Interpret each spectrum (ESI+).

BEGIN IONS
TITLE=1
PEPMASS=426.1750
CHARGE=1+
391.1403 100 C20H23O8+ loss of H2O + NH3
409.1573 67
345.1340 56 C19H21O6+ loss of CH7NO3
373.1285 53 C20H21O7+ loss of 2 H2O + NH3
426.1751 48 precursor
391.1006 41
327.1229 34 C19H19O5+ loss of CH9NO4
409.1120 31
363.1465 30
408.1725 28
363.1052 26
345.0965 25 C18H17O7+ loss of C2H11NO2
394.1574 25
285.1115 24 C17H17O4+
299.1274 24 C18H19O4+
348.1068 22 C17H18NO7+ loss of C3H10O2
355.1169 21 C20H19O6+ loss of H9NO3
317.1027 21 C17H17O6+
373.0900 21
408.1280 20
313.1076 20 C18H17O5+
331.1194 20
END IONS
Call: The ion is C20H28NO9+. Observed at 219 s.

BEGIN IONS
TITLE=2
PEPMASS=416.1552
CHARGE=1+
381.1179 100 C18H21O9+ loss of H2O + NH3
335.1124 67 C17H19O7+ loss of CH7NO3
363.1072 58 C18H19O8+ loss of 2 H2O + NH3
363.1448 47
353.1230 47 C17H21O8+ loss of CH5NO2
399.1241 46
321.0969 38 C16H17O7+ loss of C2H9NO3
317.1017 38 C17H17O6+ loss of CH9NO4
381.1564 37
289.1067 35 C16H17O5+
335.1488 33
345.1337 33
303.0861 30 C16H15O6+
275.0913 29 C15H15O5+
317.1382 29
307.1174 26 C16H19O6+
261.1121 25 C15H17O4+
257.0806 25 C15H13O4+
349.0914 25 C17H17O8+ loss of CH9NO2
215.1070 22 C14H15O2+
303.1222 21 C17H19O5+
229.0857 21
END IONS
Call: Ion C18H26NO10+, likely [M+NH4]+ of C18H22O10; structure open. Observed at 220 s.

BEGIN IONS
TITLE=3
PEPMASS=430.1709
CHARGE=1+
395.1340 100 C19H23O9+ loss of H2O + NH3
349.1284 76 C18H21O7+ loss of CH7NO3
377.1227 75 C19H21O8+ loss of 2 H2O + NH3
413.1455 51 C19H25O10+ loss of NH3
331.1173 47 C18H19O6+ loss of CH9NO4
367.1406 46
317.1020 42 C17H17O6+
335.1125 39 C17H19O7+ loss of C2H9NO3
289.1067 39 C16H17O5+
303.1224 38 C17H19O5+
359.1124 37 C19H19O7+ loss of H9NO3
363.1077 33 C18H19O8+ loss of CH9NO2
377.1611 30
271.0964 30 C16H15O4+
285.1122 27 C17H17O4+
275.0918 26
395.0945 25
299.0912 25 C17H15O5+
345.0965 24 C18H17O7+ loss of CH11NO3
349.0914 24 C17H17O8+ loss of C2H11NO2
243.1011 24
381.1203 24
END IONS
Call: Ion C19H28NO10+, likely [M+NH4]+ of C19H24O10; structure open. Observed at 222 s.

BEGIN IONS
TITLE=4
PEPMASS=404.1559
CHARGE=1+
369.1172 100 C17H21O9+ loss of H2O + NH3
323.1122 90 C16H19O7+ loss of CH7NO3
351.1071 71 C17H19O8+ loss of 2 H2O + NH3
341.1220 64 C16H21O8+ loss of CH5NO2
351.1441 58
309.0964 53 C15H17O7+ loss of C2H9NO3
305.1017 50 C16H17O6+ loss of CH9NO4
263.0913 44 C14H15O5+
404.1573 44 precursor
291.0861 43 C15H15O6+
337.0911 42 C16H17O8+ loss of CH9NO2
277.1069 41 C15H17O5+
369.1550 39
387.1214 34
235.0966 34 C13H15O4+
245.0815 31 C14H13O4+
217.0857 31 C13H13O3+
291.1215 30 C16H19O5+
305.1377 30
355.1006 30
231.1012 29 C14H15O3+
249.1117 29 C14H17O4+
END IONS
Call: Ion C17H26NO10+, likely [M+NH4]+ of C17H22O10; structure open. Observed at 229 s.

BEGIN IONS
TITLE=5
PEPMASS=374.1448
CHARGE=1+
339.1070 100 C16H19O8+ loss of H2O + NH3
293.1015 67 C15H17O6+ loss of CH7NO3
311.1117 67 C15H19O7+ loss of CH5NO2
339.1443 66
321.1329 62
357.1174 52 C16H21O9+ loss of NH3
321.0965 47 C16H17O7+ loss of 2 H2O + NH3
279.0862 36 C14H15O6+ loss of C2H9NO3
233.0811 34 C13H13O4+
275.1272 34
293.1375 33
247.0967 33 C14H15O4+
265.1070 30 C14H17O5+
275.0915 28 C15H15O5+ loss of CH9NO4
303.1221 27
261.1114 27 C15H17O4+
297.0965 25 C14H17O7+ loss of C2H7NO2
357.1547 25
205.0853 24 C12H13O3+
261.0760 24 C14H13O5+
191.0702 24 C11H11O3+
189.0905 24 C12H13O2+
END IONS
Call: Ion C16H24NO9+, likely [M+NH4]+ of C16H20O9; structure open. Observed at 230 s.

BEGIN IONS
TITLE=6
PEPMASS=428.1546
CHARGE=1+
393.1176 100 C19H21O9+ loss of H2O + NH3
375.1446 67
411.1220 63
347.1125 58 C18H19O7+ loss of CH7NO3
393.1562 54
375.1066 48 C19H19O8+ loss of 2 H2O + NH3
365.1212 45
347.1495 40
329.1381 38
301.1069 37 C17H17O5+
333.0969 31 C17H17O7+ loss of C2H9NO3
357.1337 31
259.0966 29 C15H15O4+
329.1014 29 C18H17O6+ loss of CH9NO4
319.1175 28 C17H19O6+
273.1120 26 C16H17O4+
287.0915 26 C16H15O5+
255.1019 26 C16H15O3+
315.0860 26 C17H15O6+
315.1224 26 C18H19O5+
410.1412 24
287.1271 24 C17H19O4+
END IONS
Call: Ion C19H26NO10+, likely [M+NH4]+ of C19H22O10; structure open. Observed at 235 s.

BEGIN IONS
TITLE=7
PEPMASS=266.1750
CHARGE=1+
266.1750 100 precursor
248.1645 95 C15H22NO2+ loss of H2O
230.1540 14 C15H20NO+ loss of 2 H2O
82.0653 8 C5H8N+
112.0757 7 C6H10NO+
148.1120 6 C10H14N+
202.1590 5 C14H20N+ loss of CH2O2 + H2O
95.0855 5 C7H11+
166.1227 4 C10H16NO+
149.0961 3
120.0808 3
131.0855 3
96.0808 3
93.0700 3
107.0855 3
109.1012 3
94.0651 3
81.0701 2
194.1175 2
80.0496 2
105.0699 2
248.0946 2
END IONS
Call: The ion is C15H24NO3+. Observed at 240 s.

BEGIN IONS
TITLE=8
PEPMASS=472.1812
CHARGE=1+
437.1449 100 C21H25O10+ loss of H2O + NH3
419.1305 96
391.1416 91
359.1122 69 C19H19O7+
373.1284 60 C20H21O7+ loss of CH9NO4
377.1245 59 C19H21O8+ loss of C2H9NO3
331.1177 55 C18H19O6+
313.1064 52 C18H17O5+
455.1619 49
409.1541 48
405.1205 46
271.0961 46
341.1021 46 C19H17O6+
285.1122 43
345.1337 43 C19H21O6+
327.1229 39 C19H19O5+
387.1056 38
423.1349 35
299.0913 35
243.1016 34 C15H15O3+
255.1024 33 C16H15O3+
299.1270 32 C18H19O4+
END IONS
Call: Ion C21H30NO11+, likely [M+NH4]+ of C21H26O11; structure open. Observed at 242 s.

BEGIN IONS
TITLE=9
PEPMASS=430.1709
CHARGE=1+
395.1327 100 C19H23O9+ loss of H2O + NH3
377.1224 68 C19H21O8+ loss of 2 H2O + NH3
349.1282 67 C18H21O7+ loss of CH7NO3
317.1018 41 C17H17O6+
367.1389 40 C18H23O8+ loss of CH5NO2
335.1128 39 C17H19O7+ loss of C2H9NO3
413.1434 39 C19H25O10+ loss of NH3
331.1173 39 C18H19O6+ loss of CH9NO4
289.1065 37 C16H17O5+
363.1076 35 C18H19O8+ loss of CH9NO2
377.1609 31
271.0964 29 C16H15O4+
303.1222 28 C17H19O5+
381.1169 28 C18H21O9+ loss of CH7NO
299.0909 25 C17H15O5+
243.1015 25
345.0965 22 C18H17O7+ loss of CH11NO3
285.1121 22 C17H17O4+
331.1541 21
257.1169 21 C16H17O3+
201.0911 21 C13H13O2+
359.1498 21
END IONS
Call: Ion C19H28NO10+, likely [M+NH4]+ of C19H24O10; structure open. Observed at 246 s.

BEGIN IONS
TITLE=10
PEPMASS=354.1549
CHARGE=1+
337.1293 100 C17H21O7+ loss of NH3
354.1558 98 precursor
319.1176 81 C17H19O6+ loss of H2O + NH3
336.1453 56 C17H22NO6+ loss of H2O
169.0860 52 C9H13O3+
322.1294 37 C16H20NO6+ loss of CH4O
336.1080 36
273.1121 36 C16H17O4+ loss of CH7NO3
319.1539 36
109.0648 35 C7H9O+
291.1227 34 C16H19O5+ loss of CH5NO2
276.1232 30 C15H18NO4+ loss of C2H6O3
245.1170 30 C15H17O3+
301.1066 26 C17H17O5+ loss of 2 H2O + NH3
337.1651 25
301.1432 22
187.1120 22 C13H15O+
294.1339 22 C15H20NO5+ loss of C2H4O2
290.1427 22
304.1189 21 C16H18NO5+ loss of CH6O2
322.0922 21
123.0441 21 C7H7O2+
END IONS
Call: The ion is C17H24NO7+. Observed at 251 s.

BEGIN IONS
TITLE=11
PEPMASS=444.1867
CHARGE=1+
391.1391 100 C20H23O8+ loss of 2 H2O + NH3
409.1502 100 C20H25O9+ loss of H2O + NH3
363.1438 69 C19H23O7+ loss of CH7NO3
345.1336 64 C19H21O6+ loss of CH9NO4
409.1106 61
331.1176 58 C18H19O6+
349.1284 56 C18H21O7+ loss of C2H9NO3
303.1223 52 C17H19O5+
285.1119 51 C17H17O4+
363.1066 49 C18H19O8+ loss of C2H11NO2
377.1249 49
427.1676 47
289.1067 45
313.1066 45 C18H17O5+
381.1122 45
373.1285 43 C20H21O7+ loss of H9NO3
359.1132 39 C19H19O7+ loss of CH11NO3
257.1173 39
349.0911 38 C17H17O8+ loss of C3H13NO2
271.0966 36
335.1119 36 C17H19O7+
381.1609 35
END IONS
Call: Ion C20H30NO10+, likely [M+NH4]+ of C20H26O10; structure open. Observed at 252 s.

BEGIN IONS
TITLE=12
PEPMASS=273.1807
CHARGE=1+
256.1541 100 C13H22NO4+ loss of NH3
114.0913 99 C6H12NO+
224.1282 88 C12H18NO3+ loss of CH7NO
96.0808 56 C6H10N+
206.1175 55 C12H16NO2+ loss of CH9NO2
129.0909 40 C7H13O2+
228.1595 35 C12H22NO3+ loss of CH3NO
128.0704 18 C6H10NO2+
178.1227 15 C11H16NO+ loss of C2H9NO3
146.1176 15 C7H16NO2+
100.0757 10 C5H10NO+
111.0440 9 C6H7O2+
180.1384 8 C11H18NO+ loss of C2H7NO3
227.1066 6
213.0909 6
185.0953 5
97.0649 5 C6H9O+
199.1118 4
213.1279 4
241.1251 4
143.0857 3
242.1389 3
END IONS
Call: Ion C13H25N2O4+, likely [M+H]+ of C13H24N2O4; structure open. Observed at 252 s.
Structure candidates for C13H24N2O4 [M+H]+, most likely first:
0.19 COC(=O)CCCCCNC(=O)CCCCC(N)=O (in silico)
0.81 none of these

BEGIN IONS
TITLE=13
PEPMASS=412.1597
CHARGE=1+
377.1235 100 C19H21O8+ loss of H2O + NH3
377.1599 75
395.1283 71
331.1173 56 C18H19O6+ loss of CH7NO3
359.1497 56
155.0702 56 C8H11O3+
349.1287 52 C18H21O7+ loss of CH5NO2
359.1121 47 C19H19O7+ loss of 2 H2O + NH3
395.1727 45
394.1492 40 C19H24NO8+ loss of H2O
331.1542 40
313.1431 38
380.1336 36 C18H22NO8+ loss of CH4O
285.1118 35 C17H17O4+
271.0970 34 C16H15O4+
317.1027 32 C17H17O6+ loss of C2H9NO3
227.1071 27 C15H15O2+
299.1277 26 C18H19O4+
243.1012 25 C15H15O3+
299.0909 25 C17H15O5+
363.1068 25 C18H19O8+ loss of CH7NO
362.1241 25 C18H20NO7+ loss of CH6O2
END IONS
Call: The ion is C19H26NO9+. Observed at 255 s.

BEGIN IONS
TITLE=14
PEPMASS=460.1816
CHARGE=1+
425.1461 100 C20H25O10+ loss of H2O + NH3
407.1294 90
379.1404 66 C19H23O8+ loss of CH7NO3
393.1178 61 C19H21O9+ loss of CH9NO2
347.1123 60 C18H19O7+
365.1233 59 C18H21O8+ loss of C2H9NO3
301.1068 58 C17H17O5+
319.1176 55 C17H19O6+
361.1277 49 C19H21O7+ loss of CH9NO4
375.1078 45 C19H19O8+ loss of CH11NO3
329.1020 43 C18H17O6+
305.1014 41
287.0911 40
411.1311 40
273.1121 40
397.1546 39
259.0966 37
379.0937 33
333.0982 33 C17H17O7+
389.1204 33
241.0869 32 C15H13O3+
315.1222 32 C18H19O5+
END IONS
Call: Ion C20H30NO11+, likely [M+NH4]+ of C20H26O11; structure open. Observed at 256 s.

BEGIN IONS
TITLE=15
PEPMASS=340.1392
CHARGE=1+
266.1020 100 C13H16NO5+ loss of C3H6O2
248.0915 67 C13H14NO4+ loss of C3H8O3
340.1397 60 precursor
322.1287 31 C16H20NO6+ loss of H2O
206.0811 29 C11H12NO3+
305.1380 29
308.1128 28 C15H18NO6+ loss of CH4O
262.1076 26 C14H16NO4+ loss of C2H6O3
323.1503 25
166.1227 23 C10H16NO+
280.1161 21
323.1131 20 C16H19O7+ loss of NH3
294.1328 20 C15H20NO5+ loss of CH2O2
162.0909 20 C10H12NO+
290.1021 17 C15H16NO5+ loss of CH6O2
276.1237 17 C15H18NO4+ loss of CH2O2 + H2O
305.1017 17 C16H17O6+ loss of H2O + NH3
287.1274 15
322.1655 14
259.1333 14
234.1119 12 C13H16NO3+
188.1062 11 C12H14NO+
END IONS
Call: The ion is C16H22NO7+. Observed at 257 s.

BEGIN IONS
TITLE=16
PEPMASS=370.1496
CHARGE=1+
335.1122 100 C17H19O7+ loss of H2O + NH3
335.1492 92
353.1235 86 C17H21O8+ loss of NH3
353.1603 61
317.1385 57
289.1067 54 C16H17O5+ loss of CH7NO3
307.1173 53 C16H19O6+ loss of CH5NO2
289.1432 49
370.1501 47 precursor
352.1400 41 C17H22NO7+ loss of H2O
317.1016 39 C17H17O6+ loss of 2 H2O + NH3
338.1237 36 C16H20NO7+ loss of CH4O
292.1186 33 C15H18NO5+ loss of C2H6O3
271.1325 31
275.0913 29 C15H15O5+ loss of C2H9NO3
261.1120 28 C15H17O4+
307.1536 28
320.1140 26 C16H18NO6+ loss of CH6O2
247.0959 26 C14H15O4+
215.1066 25 C14H15O2+
229.1224 25 C15H17O2+
275.1277 24 C16H19O4+ loss of CH5NO4
END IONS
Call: The ion is C17H24NO8+. Observed at 258 s.

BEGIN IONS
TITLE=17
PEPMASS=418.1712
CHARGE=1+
383.1326 100 C18H23O9+ loss of H2O + NH3
337.1278 76 C17H21O7+ loss of CH7NO3
365.1230 76 C18H21O8+ loss of 2 H2O + NH3
323.1118 69 C16H19O7+ loss of C2H9NO3
305.1015 58 C16H17O6+
351.1074 51 C17H19O8+ loss of CH9NO2
319.1173 44 C17H19O6+ loss of CH9NO4
277.1069 43 C15H17O5+
355.1385 43 C17H23O8+ loss of CH5NO2
401.1420 38
217.0862 38 C13H13O3+
259.0963 35 C15H15O4+
287.0910 35 C16H15O5+
291.1224 35 C16H19O5+
333.0961 35 C17H17O7+ loss of CH11NO3
347.1125 35 C18H19O7+ loss of H9NO3
365.1603 33
369.1171 32 C17H21O9+ loss of CH7NO
291.0857 32 C15H15O6+
263.0911 30
231.1015 29
245.0806 27
END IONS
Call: Ion C18H28NO10+, likely [M+NH4]+ of C18H24O10; structure open. Observed at 258 s.

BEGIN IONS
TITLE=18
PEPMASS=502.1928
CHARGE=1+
467.1563 100 C22H27O11+ loss of H2O + NH3
389.1231 92 C20H21O8+
449.1403 92
421.1512 79
361.1286 76 C19H21O7+
435.1309 74
343.1183 71 C19H19O6+
407.1354 70 C20H23O9+ loss of C2H9NO3
403.1387 70 C21H23O8+ loss of CH9NO4
371.1097 69
329.1015 55
283.0966 52
375.1466 52
417.1129 52
297.1115 52
315.1229 51
301.1075 48
371.1537 47 C14H27O11+
347.1109 47
357.1343 45 C20H21O6+
431.1239 44
447.3472 43
END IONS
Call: Ion C22H32NO12+, likely [M+NH4]+ of C22H28O12; structure open. Observed at 266 s.
Structure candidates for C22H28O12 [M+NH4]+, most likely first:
0.24 COC(=O)C12OCC34C(CC(C(C)=O)C(C)(CC(=O)O)C3C(O)C1O)OC(=O)C(OC(C)=O)C24
0.76 none of these

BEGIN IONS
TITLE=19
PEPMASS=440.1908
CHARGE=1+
405.1550 100 C21H25O8+ loss of H2O + NH3
387.1441 58 C21H23O7+ loss of 2 H2O + NH3
359.1496 49 C20H23O6+ loss of CH7NO3
423.1763 46
423.1273 39
405.1161 37
377.1180 35
359.1120 33 C19H19O7+ loss of C2H11NO2
299.1275 33 C18H19O4+
327.1232 33 C19H19O5+
341.1388 30 C20H21O5+ loss of CH9NO4
391.1457 30
422.1363 30
345.1346 29 C19H21O6+ loss of C2H9NO3
373.1314 29
377.1651 28
331.1183 27 C18H19O6+
313.1432 24 C19H21O4+
285.1121 24
440.1959 23 precursor
313.1070 22 C18H17O5+
253.1222 22
END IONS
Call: Ion C21H30NO9+, likely [M+NH4]+ of C21H26O9; structure open. Observed at 277 s.

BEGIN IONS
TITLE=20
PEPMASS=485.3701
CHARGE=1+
485.3698 100 precursor
100.1121 34 C6H14N+
210.1490 23 C12H20NO2+
209.1649 16 C12H21N2O+
259.2016 6 C13H27N2O3+
182.1540 5 C11H20NO+
227.1754 5 C12H23N2O2+
453.3453 4 C24H45N4O4+ loss of CH4O
467.3586 3 C25H47N4O4+ loss of H2O
242.1749 3 C13H24NO3+
128.0706 3 C6H10NO2+
343.3077 2 C18H39N4O2+
337.2119 2
111.0440 2 C6H7O2+
228.1599 2 C12H22NO3+
83.0857 2 C6H11+
450.1343 2
226.1914 1 C12H24N3O+
139.0859 1 C7H11N2O+
326.2802 1
447.3469 1
140.0704 1
END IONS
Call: Ion C25H49N4O5+, likely [M+H]+ of C25H48N4O5; structure open. Observed at 278 s.

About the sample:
Source given for the study: environmental samples
Acquired on: Q Exactive
Study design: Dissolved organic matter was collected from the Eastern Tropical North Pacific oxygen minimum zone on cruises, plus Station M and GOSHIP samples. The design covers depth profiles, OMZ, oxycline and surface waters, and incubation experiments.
This injection: material: dissolved organic matter from seawater (PPL extract); method: C18 reverse phase, Q Exactive, positive ESI; extract: solid phase extraction (PPL), methanol
Title: Lab ETNP 2017 and 2018
